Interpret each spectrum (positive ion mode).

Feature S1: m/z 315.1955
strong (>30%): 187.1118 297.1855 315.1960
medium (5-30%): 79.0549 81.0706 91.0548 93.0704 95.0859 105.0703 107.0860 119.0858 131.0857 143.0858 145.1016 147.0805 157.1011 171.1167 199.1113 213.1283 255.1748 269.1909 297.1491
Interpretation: Ion formula C20H27O3+; adduct and structure open. RT 610 s.

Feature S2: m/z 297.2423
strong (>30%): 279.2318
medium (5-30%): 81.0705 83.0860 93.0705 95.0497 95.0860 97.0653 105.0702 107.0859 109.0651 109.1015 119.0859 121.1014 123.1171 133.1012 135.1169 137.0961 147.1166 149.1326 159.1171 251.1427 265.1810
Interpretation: Ion formula C18H33O3+; adduct and structure open. RT 612 s.

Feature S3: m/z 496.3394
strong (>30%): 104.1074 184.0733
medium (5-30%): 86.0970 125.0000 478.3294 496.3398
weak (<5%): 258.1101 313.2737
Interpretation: [M+H]+ of LPC 16:0, C24H50NO7P (rule-based lipid annotation). RT 615 s.

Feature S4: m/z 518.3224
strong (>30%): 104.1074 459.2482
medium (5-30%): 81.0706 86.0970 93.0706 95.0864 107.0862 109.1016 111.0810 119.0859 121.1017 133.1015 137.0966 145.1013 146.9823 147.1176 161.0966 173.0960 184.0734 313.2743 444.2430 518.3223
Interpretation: Main product ions: 459.2482 C21H41NaO7P+, 104.1074 C5H14NO+, 86.0970 C5H12N+. C24H50NNaO7P+; most likely C24H50NO7P as [M+Na]+. No structure assigned. Likely class: Glycerophospholipids. RT 616 s.

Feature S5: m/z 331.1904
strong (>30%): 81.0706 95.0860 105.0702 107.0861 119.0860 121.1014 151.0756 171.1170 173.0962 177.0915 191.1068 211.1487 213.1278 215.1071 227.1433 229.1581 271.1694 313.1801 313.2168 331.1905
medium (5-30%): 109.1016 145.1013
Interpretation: Fragment formulas: 271.1694 C18H23O2+, 215.1071 C14H15O2+, 191.1068 C12H15O2+, 121.1014 C9H13+. Ion formula C20H27O4+; adduct and structure open. RT 616 s.

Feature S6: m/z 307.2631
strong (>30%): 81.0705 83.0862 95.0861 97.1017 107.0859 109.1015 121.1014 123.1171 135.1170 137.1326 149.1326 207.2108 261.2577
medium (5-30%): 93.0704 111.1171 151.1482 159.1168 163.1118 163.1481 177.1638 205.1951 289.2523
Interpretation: Main product ions: 109.1015 C8H13+, 95.0861 C7H11+, 83.0862 C6H11+, 81.0705 C6H9+. C20H35O2+; most likely C20H34O2 as [M+H]+. No structure assigned. RT 620 s.

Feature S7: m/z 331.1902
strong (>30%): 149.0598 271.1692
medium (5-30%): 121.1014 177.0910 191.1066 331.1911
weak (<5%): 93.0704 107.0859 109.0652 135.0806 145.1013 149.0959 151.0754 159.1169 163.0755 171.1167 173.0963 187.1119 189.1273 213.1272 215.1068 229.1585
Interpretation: Ion formula C20H27O4+; adduct and structure open. RT 622 s.

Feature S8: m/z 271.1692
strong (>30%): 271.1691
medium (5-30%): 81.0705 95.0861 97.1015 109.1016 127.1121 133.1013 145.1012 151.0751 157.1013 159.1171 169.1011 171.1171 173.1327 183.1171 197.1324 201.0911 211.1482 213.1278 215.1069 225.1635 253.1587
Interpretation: Ion formula C18H23O2+; adduct and structure open. RT 623 s.

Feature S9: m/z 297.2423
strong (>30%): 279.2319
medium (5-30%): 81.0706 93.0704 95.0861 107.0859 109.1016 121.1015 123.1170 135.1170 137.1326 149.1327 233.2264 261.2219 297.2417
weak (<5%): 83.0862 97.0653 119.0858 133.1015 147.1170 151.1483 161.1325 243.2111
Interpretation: Ion formula C18H33O3+; adduct and structure open. RT 623 s.

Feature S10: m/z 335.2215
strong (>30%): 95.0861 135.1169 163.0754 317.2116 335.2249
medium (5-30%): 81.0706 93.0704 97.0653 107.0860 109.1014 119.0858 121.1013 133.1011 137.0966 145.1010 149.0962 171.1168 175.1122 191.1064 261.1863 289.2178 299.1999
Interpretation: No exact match. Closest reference: FA 18:2;O3 ([M+H-2H2O]+ 293.2111), shifted by +42.0106 (+C2H2O). Ion formula C20H31O4+. The link is tentative. RT 624 s.

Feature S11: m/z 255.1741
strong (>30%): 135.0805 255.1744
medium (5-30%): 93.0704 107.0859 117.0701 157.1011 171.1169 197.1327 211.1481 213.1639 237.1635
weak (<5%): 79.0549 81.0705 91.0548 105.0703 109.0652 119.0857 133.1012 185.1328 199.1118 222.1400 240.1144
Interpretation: Peaks explained: 135.0805 C9H11O+, 107.0859 C8H11+. Ion formula C18H23O+; adduct and structure open. RT 640 s.

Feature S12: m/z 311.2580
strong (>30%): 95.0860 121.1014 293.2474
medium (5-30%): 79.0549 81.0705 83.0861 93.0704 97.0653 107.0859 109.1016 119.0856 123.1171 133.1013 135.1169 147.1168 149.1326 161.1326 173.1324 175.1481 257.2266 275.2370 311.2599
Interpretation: Assigned ions: 293.2474 C19H33O2+, 121.1014 C9H13+, 95.0860 C7H11+. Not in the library, but it fragments like Androstane-3,17-diol (CC12CCC3C(CCC4CC(O)CCC43C)C1CCC2O) offset by +18.0106 = +H2O. Ion formula C19H35O3+. Suggests water added: a hydrated form, or a less dehydrated ion of the same compound. The link is tentative. RT 643 s.

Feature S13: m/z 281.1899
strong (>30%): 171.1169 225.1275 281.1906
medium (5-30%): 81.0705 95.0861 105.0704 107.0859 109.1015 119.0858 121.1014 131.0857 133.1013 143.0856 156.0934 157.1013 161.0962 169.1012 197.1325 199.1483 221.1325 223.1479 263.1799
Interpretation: Fragments: 225.1275 C16H17O+, 171.1169 C13H15+. Ion formula C20H25O+; adduct and structure open. RT 645 s.

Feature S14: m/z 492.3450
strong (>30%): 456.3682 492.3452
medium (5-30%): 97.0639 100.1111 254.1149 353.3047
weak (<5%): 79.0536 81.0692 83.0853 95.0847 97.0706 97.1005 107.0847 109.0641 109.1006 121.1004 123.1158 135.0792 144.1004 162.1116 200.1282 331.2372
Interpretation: No confident match or formula. RT 647 s.

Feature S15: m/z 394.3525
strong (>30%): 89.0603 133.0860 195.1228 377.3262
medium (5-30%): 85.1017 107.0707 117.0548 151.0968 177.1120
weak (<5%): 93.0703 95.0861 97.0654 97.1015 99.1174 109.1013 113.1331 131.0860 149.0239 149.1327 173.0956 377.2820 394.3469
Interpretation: C21H48NO5+; most likely C21H44O5 as [M+NH4]+. No structure assigned. Likely class: Organooxygen compounds. RT 658 s.
Possible structures for C21H44O5 [M+NH4]+ (probability): 13% 2-[2-[2-(2-tridecoxyethoxy)ethoxy]ethoxy]ethanol, CCCCCCCCCCCCCOCCOCCOCCOCCO; 6% 2-[2-[2-(2-tridecan-7-yloxyethoxy)ethoxy]ethoxy]ethanol, CCCCCCC(CCCCCC)OCCOCCOCCOCCO; 4% CCCCCCCCCCCC(C)OCCOCCOCCOCCO (in silico); 77% not listed

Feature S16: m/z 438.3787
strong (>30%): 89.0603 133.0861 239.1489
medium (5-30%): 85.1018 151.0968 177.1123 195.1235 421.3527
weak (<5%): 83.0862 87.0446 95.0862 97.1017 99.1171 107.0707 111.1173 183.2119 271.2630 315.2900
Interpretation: C23H52NO6+; most likely C23H48O6 as [M+NH4]+. No structure assigned. RT 661 s.
Possible structures for C23H48O6 [M+NH4]+ (probability): 30% 2-[2-[2-[2-(2-tridecoxyethoxy)ethoxy]ethoxy]ethoxy]ethanol, CCCCCCCCCCCCCOCCOCCOCCOCCOCCO; 70% not listed

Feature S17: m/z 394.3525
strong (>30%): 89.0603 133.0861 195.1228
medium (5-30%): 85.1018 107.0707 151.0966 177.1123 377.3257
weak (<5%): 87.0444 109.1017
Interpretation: C21H48NO5+; most likely C21H44O5 as [M+NH4]+. No structure assigned. Likely class: Organooxygen compounds. RT 664 s.
Possible structures for C21H44O5 [M+NH4]+ (probability): 13% 2-[2-[2-(2-tridecoxyethoxy)ethoxy]ethoxy]ethanol, CCCCCCCCCCCCCOCCOCCOCCOCCO; 6% 2-[2-[2-(2-tridecan-7-yloxyethoxy)ethoxy]ethoxy]ethanol, CCCCCCC(CCCCCC)OCCOCCOCCOCCO; 4% CCCCCCCCCCCC(C)OCCOCCOCCOCCO (in silico); 77% not listed

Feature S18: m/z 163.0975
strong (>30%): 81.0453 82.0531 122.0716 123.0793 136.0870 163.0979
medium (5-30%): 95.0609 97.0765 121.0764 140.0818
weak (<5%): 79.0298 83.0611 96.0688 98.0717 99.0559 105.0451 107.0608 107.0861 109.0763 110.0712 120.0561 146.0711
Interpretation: Ion formula C8H11N4+; adduct and structure open. RT 665 s.

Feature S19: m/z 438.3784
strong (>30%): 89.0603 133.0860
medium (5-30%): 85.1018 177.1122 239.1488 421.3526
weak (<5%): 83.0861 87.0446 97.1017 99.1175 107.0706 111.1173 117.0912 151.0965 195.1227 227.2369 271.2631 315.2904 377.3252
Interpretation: Assigned ions: 421.3526 C23H49O6+, 239.1488 C10H23O6+, 85.1018 C6H13+. C23H52NO6+; most likely C23H48O6 as [M+NH4]+. No structure assigned. Likely class: Organooxygen compounds. RT 666 s.
Possible structures for C23H48O6 [M+NH4]+ (probability): 30% 2-[2-[2-[2-(2-tridecoxyethoxy)ethoxy]ethoxy]ethoxy]ethanol, CCCCCCCCCCCCCOCCOCCOCCOCCOCCO; 70% not listed

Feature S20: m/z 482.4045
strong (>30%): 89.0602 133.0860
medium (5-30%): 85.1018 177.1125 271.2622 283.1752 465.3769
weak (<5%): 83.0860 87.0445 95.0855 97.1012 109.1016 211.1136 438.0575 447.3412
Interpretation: C25H56NO7+; most likely C25H52O7 as [M+NH4]+. No structure assigned. RT 667 s.
Possible structures for C25H52O7 [M+NH4]+ (probability): 30% CCCCCCCCCCCCCOCCOCCOCCOCCOCCOCCO; 9% CC(C)CCCCCCCCCCOCCOCCOCCOCCOCCOCCO; 61% not listed

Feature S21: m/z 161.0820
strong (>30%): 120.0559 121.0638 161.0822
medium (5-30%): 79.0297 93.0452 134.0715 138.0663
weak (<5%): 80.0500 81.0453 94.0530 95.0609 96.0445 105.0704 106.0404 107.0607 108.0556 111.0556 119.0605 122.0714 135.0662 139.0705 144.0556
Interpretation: Ion formula C8H9N4+; adduct and structure open. RT 669 s.

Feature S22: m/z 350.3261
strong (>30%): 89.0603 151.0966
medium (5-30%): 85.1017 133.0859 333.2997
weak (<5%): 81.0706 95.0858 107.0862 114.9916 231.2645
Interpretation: C19H44NO4+; most likely C19H40O4 as [M+NH4]+. No structure assigned. Likely class: Organooxygen compounds. RT 670 s.
Possible structures for C19H40O4 [M+NH4]+ (probability): 53% 2-[2-(2-tridecoxyethoxy)ethoxy]ethanol, CCCCCCCCCCCCCOCCOCCOCCO; 7% 2-[2-[2-(11-methyldodecoxy)ethoxy]ethoxy]ethanol, CC(C)CCCCCCCCCCOCCOCCOCCO; 40% not listed

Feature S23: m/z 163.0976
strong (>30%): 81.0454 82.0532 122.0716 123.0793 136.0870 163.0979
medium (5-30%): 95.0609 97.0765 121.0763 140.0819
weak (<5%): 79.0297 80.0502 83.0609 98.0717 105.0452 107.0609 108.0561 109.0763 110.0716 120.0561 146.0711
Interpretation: Fragment formulas: 136.0870 C7H10N3+, 122.0716 C6H8N3+, 97.0765 C5H9N2+, 81.0454 C4H5N2+. Ion formula C8H11N4+; adduct and structure open. RT 671 s.

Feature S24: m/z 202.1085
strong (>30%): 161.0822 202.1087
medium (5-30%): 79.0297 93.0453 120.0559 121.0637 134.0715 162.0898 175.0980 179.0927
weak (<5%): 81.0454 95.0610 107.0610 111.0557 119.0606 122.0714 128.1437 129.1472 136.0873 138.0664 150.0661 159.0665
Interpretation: Ion formula C10H12N5+; adduct and structure open. RT 673 s.

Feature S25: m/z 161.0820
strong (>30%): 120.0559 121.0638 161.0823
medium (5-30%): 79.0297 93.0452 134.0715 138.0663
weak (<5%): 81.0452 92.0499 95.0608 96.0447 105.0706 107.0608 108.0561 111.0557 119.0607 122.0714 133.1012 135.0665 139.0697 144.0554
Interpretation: Ion formula C8H9N4+; adduct and structure open. RT 675 s.

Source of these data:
Source given for the study: environmental samples
MS platform: Q Exactive
Preparation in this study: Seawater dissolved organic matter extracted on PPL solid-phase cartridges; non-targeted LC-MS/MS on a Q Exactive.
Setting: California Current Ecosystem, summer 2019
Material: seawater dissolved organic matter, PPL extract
Extract: PPL solid-phase extraction
Study: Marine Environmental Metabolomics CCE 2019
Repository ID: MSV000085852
